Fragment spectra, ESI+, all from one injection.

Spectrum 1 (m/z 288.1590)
pk 50.015 939 C4H2+•; pk 51.023 3931 C4H3+; pk 56.965 295; pk 57.070 1279; pk 69.070 286 C5H9+; pk 70.065 258; pk 71.085 285; pk 77.038 659 C6H5+; pk 84.081 226 C5H10N+; pk 86.096 1096 C5H12N+; pk 88.076 880; pk 90.977 682; pk 91.924 249; pk 95.049 717 C6H7O+; pk 106.086 905; pk 112.076 201 C6H10NO+; pk 135.044 9248 C8H7O2+; pk 136.047 554; pk 138.091 1907 C8H12NO+; pk 288.159 10000 C17H22NO3+ precursor
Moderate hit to Piperanine, C1CCCCN1C(=O)C=CCCc1ccc2c(c1)OCO2; C17H21NO3 as [M+H]+. The formula is firmer than the structure. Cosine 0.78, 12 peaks. Eluted at 10.8 min.

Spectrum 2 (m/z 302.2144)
pk 53.039 1307 C4H5+; pk 55.055 4490 C4H7+; pk 57.070 1154 C4H9+; pk 65.039 1091 C5H5+; pk 67.054 7090 C5H7+; pk 69.070 4082 C5H9+; pk 71.049 1372 C4H7O+; pk 79.054 2478 C6H7+; pk 81.070 10000 C6H9+; pk 83.085 2510 C6H11+; pk 91.054 2084 C7H7+; pk 93.070 1460 C7H9+; pk 95.086 8145 C7H11+; pk 97.101 1449 C7H13+; pk 105.070 1251 C8H9+; pk 107.086 1971 C8H11+; pk 109.101 5601 C8H13+; pk 119.085 2208 C9H11+; pk 123.117 1527 C9H15+; pk 133.102 2037 C10H13+; pk 165.164 8677 C12H21+; pk 166.167 1246; pk 189.164 6191 C14H21+; pk 207.174 5835 C14H23O+ (C2H9NOS lost); pk 225.185 1440 C14H25O2+ (C2H7NS lost); pk 285.188 8418 C16H29O2S+ (NH3 lost); pk 286.192 1692; pk 302.215 2058 C16H32NO2S+ precursor
Best ion formula, uncertain: C16H32NO2S+. Eluted at 11.0 min.

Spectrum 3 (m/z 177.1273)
pk 50.015 2300 C4H2+•; pk 51.023 2690 C4H3+; pk 53.003 935 C3HO+; pk 55.018 2566 C3H3O+; pk 55.055 880 C4H7+; pk 55.935 828; pk 56.965 6514; pk 57.070 2935 C4H9+; pk 58.065 1232; pk 63.023 872 C5H3+; pk 65.039 1079 C5H5+; pk 67.054 985 C5H7+; pk 73.991 748; pk 79.054 3735 C6H7+ (C6H10O lost); pk 81.070 2200 C6H9+ (C6H8O lost); pk 88.022 2360; pk 91.054 10000 C7H7+ (C5H10O lost); pk 93.070 4832 C7H9+ (C5H8O lost); pk 95.049 2147 C6H7O+ (C6H10 lost); pk 105.070 810 C8H9+ (C4H8O lost); pk 107.085 856 C8H11+ (C4H6O lost); pk 119.050 1107 C8H7O+ (C4H10 lost); pk 133.101 980 C10H13+ (C2H4O lost); pk 136.073 997; pk 149.023 899; pk 149.132 803 C11H17+ (CO lost); pk 159.117 2181 C12H15+ (H2O lost); pk 177.127 9009 C12H17O+ precursor
Ion formula C12H17O+; adduct and structure open. Eluted at 11.0 min.

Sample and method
Organism: Homo sapiens
MS platform: Q Exactive
Study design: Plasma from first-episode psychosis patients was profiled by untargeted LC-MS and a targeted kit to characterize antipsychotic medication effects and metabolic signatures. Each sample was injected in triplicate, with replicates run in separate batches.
Material: plasma
Clinical group: first episode psychosis
Study: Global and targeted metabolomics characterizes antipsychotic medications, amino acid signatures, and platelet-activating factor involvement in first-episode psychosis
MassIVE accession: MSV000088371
